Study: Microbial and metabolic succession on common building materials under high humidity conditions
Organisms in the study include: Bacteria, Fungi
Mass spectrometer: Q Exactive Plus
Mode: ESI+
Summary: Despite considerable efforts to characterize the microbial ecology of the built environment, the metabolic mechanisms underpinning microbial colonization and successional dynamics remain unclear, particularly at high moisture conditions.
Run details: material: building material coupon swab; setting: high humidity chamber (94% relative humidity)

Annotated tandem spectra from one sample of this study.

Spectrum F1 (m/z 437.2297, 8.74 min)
big peaks, > 50 %: 153.0540 [C8H9O3+]
mid-size peaks, 10–50 %: 95.0857 [C7H11+],109.1011 [C8H13+],135.0802 [C9H11O+],145.1008 [C11H13+],159.1164 [C12H15+],161.0958 [C11H13O+],239.1793 [C18H23+],267.1740 [C19H23O+]
small peaks, ≤ 10 %: 119.0851 [C9H11+]
ID: Composition C27H33O5+; not identified further.
Ranked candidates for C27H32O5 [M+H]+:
  CC1=CC(=O)CC2OC3C=C(C)C4(Cc5c(c(C)c(C)oc5=O)O4)C4(C)CCC1C2(C)C34, p=0.13
  Brevione G, CC1=CC(=O)C=CC2(C)C1CCC1(C)C2C(O)C=C(C)C12Cc1c(c(C)c(C)oc1=O)O2, p=0.07
  none of these, p=0.80

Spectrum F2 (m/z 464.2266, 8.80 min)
big peaks, > 50 %: 181.0853 [C10H13O3+],204.0775 [C12H12O3+•],219.1008 [C13H15O3+]
mid-size peaks, 10–50 %: 81.0339 [C5H5O+],207.1010 [C12H15O3+],220.1047,231.1008 [C14H15O3+],233.1161 [C14H17O3+],249.1110 [C14H17O4+],358.1385 [C20H22O6+•]
ID: Tentative: epiyangambin (C24H30O8, [M+NH4]+), O(C)c1cc(C2OCC3C(c4cc(OC)c(OC)c(OC)c4)OCC23)cc(OC)c1OC, or a close isomer.

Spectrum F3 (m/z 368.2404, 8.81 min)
big peaks, > 50 %: 167.1062 [C10H15O2+],287.1989 [C19H27O2+]
mid-size peaks, 10–50 %: 107.0856 [C8H11+],149.0961 [C10H13O+],159.1169 [C12H15+],217.1584 [C15H21O+],241.1945 [C18H25+],269.1881 [C19H25O+],305.2111 [C19H29O3+],333.2011
ID: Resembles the [M+NH4]+ spectrum of 9-hydroxy-7-(2-hydroxypropan-2-yl)-1,4a-dimethyl-2,3,4,9,10,10a-hexahydrophenanthrene-1-carboxylic acid (CC(C)(O)c1ccc2c(c1)C(O)CC1C(C)(C(=O)O)CCCC21C, m/z 350.2326); the precursor differs by +H2O. Ion formula C20H34NO5+. The link is tentative.

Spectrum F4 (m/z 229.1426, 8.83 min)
big peaks, > 50 %: 95.0857 [C7H11+],109.1011 [C8H13+],137.0956 [C9H13O+]
mid-size peaks, 10–50 %: 67.0548 [C5H7+],81.0703 [C6H9+],93.0702 [C7H9+],119.0852 [C9H11+],133.1013 [C10H13+],175.1480,206.9412
ID: Likely formula C12H20O4 ([M+H]+, ion C12H21O4+).

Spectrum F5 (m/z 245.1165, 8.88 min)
big peaks, > 50 %: 167.0849 [C13H11+],199.1110 [C14H15O+]
mid-size peaks, 10–50 %: 129.0695 [C10H9+],141.0541 [C7H9O3+],141.0694 [C11H9+],169.1005 [C13H13+],184.0875 [C13H12O+•],185.0954 [C13H13O+],195.0797 [C14H11O+],227.1060 [C15H15O2+]
ID: Likely formula C15H16O3 ([M+H]+, ion C15H17O3+).
Ranked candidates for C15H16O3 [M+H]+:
  COC1=CC(=O)OC(C=Cc2ccccc2)C1C, p=0.21
  COC1=C(C)C(=O)OC(C=Cc2ccccc2)C1, p=0.14
  none of these, p=0.65

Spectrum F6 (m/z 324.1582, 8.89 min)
big peaks, > 50 %: 233.0954 [C17H13O+]
mid-size peaks, 10–50 %: 234.1004,250.0981 [C17H14O2+•],250.1226 [C17H16NO+],265.1216 [C18H17O2+]
small peaks, ≤ 10 %: 173.1320 [C13H17+],218.0726,251.1263,259.2047,266.1250
ID: Likely formula C20H21NO3 ([M+H]+, ion C20H22NO3+).
Ranked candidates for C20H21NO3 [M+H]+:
  N-Acetylnornuciferine, COc1cc2c3c(c1OC)-c1ccccc1CC3N(C(C)=O)CC2, p=0.36
  N-[2-(3,4-dimethoxyphenanthren-1-yl)ethyl]acetamide, COc1cc(CCNC(C)=O)c2ccc3ccccc3c2c1OC, p=0.04
  none of these, p=0.60

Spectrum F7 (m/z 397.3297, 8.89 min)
big peaks, > 50 %: 67.0547 [C5H7+],81.0701 [C6H9+],95.0857 [C7H11+],107.0856 [C8H11+],121.1008 [C9H13+],135.1164 [C10H15+],361.3083 [C24H41O2+]
mid-size peaks, 10–50 %: 93.0701 [C7H9+],109.1013 [C8H13+],149.1316 [C11H17+]
ID: Composition C24H45O4+; not identified further.

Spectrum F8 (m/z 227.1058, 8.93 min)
big peaks, > 50 %: 167.0848 [C13H11+],184.0877 [C13H12O+•],199.1109 [C14H15O+],227.1059 [C15H15O2+ (precursor)]
mid-size peaks, 10–50 %: 91.0545 [C7H7+],95.0856 [C7H11+],114.0914,163.9393,195.0799 [C14H11O+],212.0832 [C14H12O2+•]
ID: Composition C15H15O2+; not identified further.

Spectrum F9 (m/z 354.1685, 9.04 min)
big peaks, > 50 %: 263.1057 [C18H15O2+],280.1080 [C18H16O3+•],295.1317 [C19H19O3+],307.1189 [C19H17NO3+•]
mid-size peaks, 10–50 %: 86.0603 [C4H8NO+],249.1136 [C17H15NO+•],264.1128 [C18H16O2+•],265.1086 [C17H15NO2+•],280.1332 [C18H18NO2+],322.1419 [C20H20NO3+]
ID: Composition C21H24NO4+; not identified further.

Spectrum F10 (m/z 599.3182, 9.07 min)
big peaks, > 50 %: 339.2872 [C21H39O3+]
mid-size peaks, 10–50 %: 69.0705 [C5H9+],81.0703 [C6H9+],83.0861 [C6H11+],95.0856 [C7H11+],109.1011 [C8H13+],121.1011 [C9H13+],135.1162 [C10H15+],340.2925
small peaks, ≤ 10 %: 67.0547 [C5H7+]
ID: Lipid LPI 18:1 (C27H51O12P, [M+H]+); chains and positions are not fixed.

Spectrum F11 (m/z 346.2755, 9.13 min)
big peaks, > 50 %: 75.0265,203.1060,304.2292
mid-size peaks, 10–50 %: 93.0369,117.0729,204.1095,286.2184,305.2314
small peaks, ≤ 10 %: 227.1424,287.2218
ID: Not annotated.

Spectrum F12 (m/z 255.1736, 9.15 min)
big peaks, > 50 %: 109.1012 [C8H13+]
mid-size peaks, 10–50 %: 67.0547 [C5H7+],81.0702 [C6H9+],95.0857 [C7H11+],121.1012 [C9H13+],131.0853 [C10H11+],133.0643 [C9H9O+],163.0745,163.1115 [C11H15O+],255.1738 [C18H23O+ (precursor)]
ID: Composition C18H23O+; not identified further.

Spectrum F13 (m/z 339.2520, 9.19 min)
big peaks, > 50 %: 321.2406 [C20H33O3+]
mid-size peaks, 10–50 %: 67.0547 [C5H7+],69.0704 [C5H9+],81.0703 [C6H9+],95.0858 [C7H11+],109.1012 [C8H13+],179.1425 [C12H19O+],265.1790 [C16H25O3+],265.2513 [C18H33O+],303.2298 [C20H31O2+]
ID: Composition C20H35O4+; not identified further.

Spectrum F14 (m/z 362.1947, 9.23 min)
big peaks, > 50 %: 203.1059 [C13H15O2+],253.1572 [C18H21O+],299.1633 [C19H23O3+]
mid-size peaks, 10–50 %: 211.1109 [C15H15O+],232.1543 [C11H22NO4+],237.1639 [C18H21+],267.1738 [C19H23O+],281.1527 [C19H21O2+],288.2145,345.2020
ID: Composition C20H28NO5+; not identified further.

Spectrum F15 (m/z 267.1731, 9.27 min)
big peaks, > 50 %: 225.1264 [C16H17O+]
mid-size peaks, 10–50 %: 98.9842,207.1165 [C16H15+],224.1186 [C16H16O+•],226.1307,267.1731 [C19H23O+ (precursor)]
small peaks, ≤ 10 %: 197.1324 [C15H17+]
ID: Composition C19H23O+; not identified further.

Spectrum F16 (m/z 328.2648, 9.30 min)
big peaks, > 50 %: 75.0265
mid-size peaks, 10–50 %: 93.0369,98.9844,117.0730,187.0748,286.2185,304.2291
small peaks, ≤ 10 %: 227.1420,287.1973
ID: No annotation.

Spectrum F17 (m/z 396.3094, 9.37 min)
big peaks, > 50 %: 128.0703 [C6H10NO2+]
mid-size peaks, 10–50 %: 95.0858 [C7H11+],154.0495 [C7H8NO3+],172.0597 [C7H10NO4+],378.2996 [C23H40NO3+]
small peaks, ≤ 10 %: 81.0702 [C6H9+],140.0708 [C7H10NO2+],159.1165 [C12H15+]
ID: Composition C23H42NO4+; not identified further.

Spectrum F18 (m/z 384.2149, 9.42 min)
big peaks, > 50 %: 69.0704 [C5H9+]
mid-size peaks, 10–50 %: 95.0856 [C7H11+],107.0492 [C7H7O+],109.1015 [C8H13+],115.1117 [C7H15O+],136.0753 [C8H10NO+],216.0655 [C12H10NO3+],249.1484 [C15H21O3+],296.1278 [C18H18NO3+],366.2061 [C23H28NO3+]
ID: Ion formula probably C23H30NO4+.

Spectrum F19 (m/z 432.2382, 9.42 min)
big peaks, > 50 %: 233.1525 [C15H21O2+]
mid-size peaks, 10–50 %: 95.0858 [C7H11+],119.0856 [C9H11+],147.1169 [C11H15+],187.1123 [C13H15O+],187.1476 [C14H19+]
small peaks, ≤ 10 %: 81.0703 [C6H9+],93.0702 [C7H9+],109.1015 [C8H13+],215.1429 [C15H19O+]
ID: Likely formula C24H30O6 ([M+NH4]+, ion C24H34NO6+).

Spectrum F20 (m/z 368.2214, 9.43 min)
big peaks, > 50 %: 216.0648 [C12H10NO3+],368.2198 [C23H30NO3+ (precursor)]
mid-size peaks, 10–50 %: 230.0806 [C13H12NO3+],258.1114 [C15H16NO3+],284.1267 [C17H18NO3+],333.2405
small peaks, ≤ 10 %: 244.0974 [C14H14NO3+],255.2105 [C19H27+],273.2202,277.1790 [C17H25O3+]
ID: Composition C23H30NO3+; not identified further.

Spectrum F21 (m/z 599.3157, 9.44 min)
big peaks, > 50 %: 339.2876 [C21H39O3+]
mid-size peaks, 10–50 %: 69.0703 [C5H9+],81.0703 [C6H9+],83.0858 [C6H11+],95.0857 [C7H11+],109.1013 [C8H13+],121.1010 [C9H13+],135.1165 [C10H15+],340.2901
small peaks, ≤ 10 %: 67.0546 [C5H7+]
ID: Lipid LPI 18:1 (C27H51O12P, [M+H]+); chains and positions are not fixed.

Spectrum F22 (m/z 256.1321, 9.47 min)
big peaks, > 50 %: 105.0335 [C7H5O+],163.0746 [C10H11O2+]
mid-size peaks, 10–50 %: 91.0547 [C7H7+],95.0858 [C7H11+],109.1011 [C8H13+],117.0699 [C9H9+],131.0854 [C10H11+],173.1321 [C13H17+],185.1316 [C14H17+]
small peaks, ≤ 10 %: 81.0701 [C6H9+]
ID: Composition C16H18NO2+; not identified further.

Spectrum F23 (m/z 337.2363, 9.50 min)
big peaks, > 50 %: 337.2356 [C20H33O4+ (precursor)]
mid-size peaks, 10–50 %: 67.0547 [C5H7+],69.0704 [C5H9+],81.0702 [C6H9+],95.0857 [C7H11+],111.1168 [C8H15+],131.0852 [C10H11+],145.1008 [C11H13+],173.1319 [C13H17+],255.2092 [C19H27+]
ID: Likely formula C20H32O4 ([M+H]+, ion C20H33O4+).
Ranked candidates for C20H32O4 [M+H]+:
  Prostaglandin A1, CCCCCC(O)C=CC1C=CC(=O)C1CCCCCCC(=O)O, p=0.17
  CC1(C(=O)O)CCCC2(C)C3CCC4CC3(CCC12)CC4(O)CO, p=0.10
  none of these, p=0.73

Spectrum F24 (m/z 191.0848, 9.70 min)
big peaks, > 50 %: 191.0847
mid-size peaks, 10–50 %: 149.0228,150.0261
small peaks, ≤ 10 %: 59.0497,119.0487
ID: Unassigned.

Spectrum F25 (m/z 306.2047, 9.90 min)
big peaks, > 50 %: 306.2047 [C18H28NO3+ (precursor)]
mid-size peaks, 10–50 %: 154.0492 [C7H8NO3+],168.0648 [C8H10NO3+],196.0961 [C10H14NO3+],222.1116 [C12H16NO3+]
small peaks, ≤ 10 %: 69.0703,182.0806 [C9H12NO3+],210.1115 [C11H16NO3+],236.1269 [C13H18NO3+],287.2206
ID: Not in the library, but it fragments like 2-hydroxy-6,6a,8,10-tetramethyl-6,7,8,9,10,10a-hexahydroisochromeno[4,3-c]pyridin-1-one (CC1CC(C)C2c3c(ccn(O)c3=O)OC(C)C2(C)C1) offset by +28.0313 = +C2H4. Likely C18H27NO3, observed as [M+H]+. The scaffold is a hypothesis.

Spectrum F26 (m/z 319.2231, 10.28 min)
big peaks, > 50 %: 133.1008 [C10H13+],173.1319 [C13H17+]
mid-size peaks, 10–50 %: 109.1011 [C8H13+],131.0851 [C10H11+],147.1164 [C11H15+],159.1162 [C12H15+],174.1352,255.2095
small peaks, ≤ 10 %: 134.1041,256.2127
ID: Composition C18H32NaO3+; not identified further. This ion alone may not settle the call.

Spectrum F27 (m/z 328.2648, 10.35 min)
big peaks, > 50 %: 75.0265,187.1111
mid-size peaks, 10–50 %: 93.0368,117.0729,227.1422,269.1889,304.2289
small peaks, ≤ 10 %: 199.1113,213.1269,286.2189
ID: Unassigned.

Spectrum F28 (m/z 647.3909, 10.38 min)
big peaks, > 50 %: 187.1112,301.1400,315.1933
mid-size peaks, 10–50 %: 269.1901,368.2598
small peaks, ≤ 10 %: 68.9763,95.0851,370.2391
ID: No annotation.

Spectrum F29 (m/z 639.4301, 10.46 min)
big peaks, > 50 %: 100.1123 [C6H14N+]
mid-size peaks, 10–50 %: 72.0814 [C4H10N+],86.0969 [C5H12N+],228.1590 [C12H22NO3+],285.2168 [C15H29N2O3+],299.2323 [C16H31N2O3+],327.2265 [C17H31N2O4+]
small peaks, ≤ 10 %: 146.1172 [C7H16NO2+],172.1329 [C9H18NO2+]
ID: Likely formula C33H58N4O8 ([M+H]+, ion C33H59N4O8+).
Ranked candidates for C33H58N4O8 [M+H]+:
  Sporidesmolide-I, CC(C)CC1N=C(O)C(C(C)C)N=C(O)C(C(C)C)OC(=O)C(CC(C)C)N(C)C(=O)C(C(C)C)N=C(O)C(C(C)C)OC1=O, p=0.30
  CC(C)CC1NC(=O)C(C(C)C)NC(=O)CC(C)COC(=O)C(CC(C)C)N(C)C(=O)C(C(C)C)NC(=O)C(C(C)C)OC1=O, p=0.15
  none of these, p=0.55

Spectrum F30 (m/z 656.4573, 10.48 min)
big peaks, > 50 %: 100.1123 [C6H14N+],299.2321 [C16H31N2O3+],327.2266 [C17H31N2O4+]
mid-size peaks, 10–50 %: 72.0813 [C4H10N+],86.0968 [C5H12N+],228.1590 [C12H22NO3+],285.2165 [C15H29N2O3+]
small peaks, ≤ 10 %: 146.1170 [C7H16NO2+],172.1329 [C9H18NO2+],300.2351
ID: Likely formula C33H58N4O8 ([M+NH4]+, ion C33H62N5O8+).
Ranked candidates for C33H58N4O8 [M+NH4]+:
  CC(C)CC1NC(=O)C(C(C)C)NC(=O)CC(C)COC(=O)C(CC(C)C)N(C)C(=O)C(C(C)C)NC(=O)C(C(C)C)OC1=O, p=0.16
  Sporidesmolide-I, CC(C)CC1N=C(O)C(C(C)C)N=C(O)C(C(C)C)OC(=O)C(CC(C)C)N(C)C(=O)C(C(C)C)N=C(O)C(C(C)C)OC1=O, p=0.07
  none of these, p=0.77

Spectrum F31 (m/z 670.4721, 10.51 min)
big peaks, > 50 %: 100.1122 [C6H14N+],313.2470 [C17H33N2O3+]
mid-size peaks, 10–50 %: 86.0967 [C5H12N+],228.1585 [C12H22NO3+],285.2162 [C15H29N2O3+],341.2416
small peaks, ≤ 10 %: 146.1172 [C7H16NO2+],214.1432 [C11H20NO3+],314.2517,409.2686 [C22H37N2O5+]
ID: Likely formula C34H60N4O8 ([M+NH4]+, ion C34H64N5O8+).
Ranked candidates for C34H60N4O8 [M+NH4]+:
  Sporidesmolide II, CCC(C)C1N=C(O)C(C(C)C)OC(=O)C(CC(C)C)N(C)C(=O)C(C(C)C)N=C(O)C(C(C)C)OC(=O)C(CC(C)C)N=C1O, p=0.26
  none of these, p=0.74
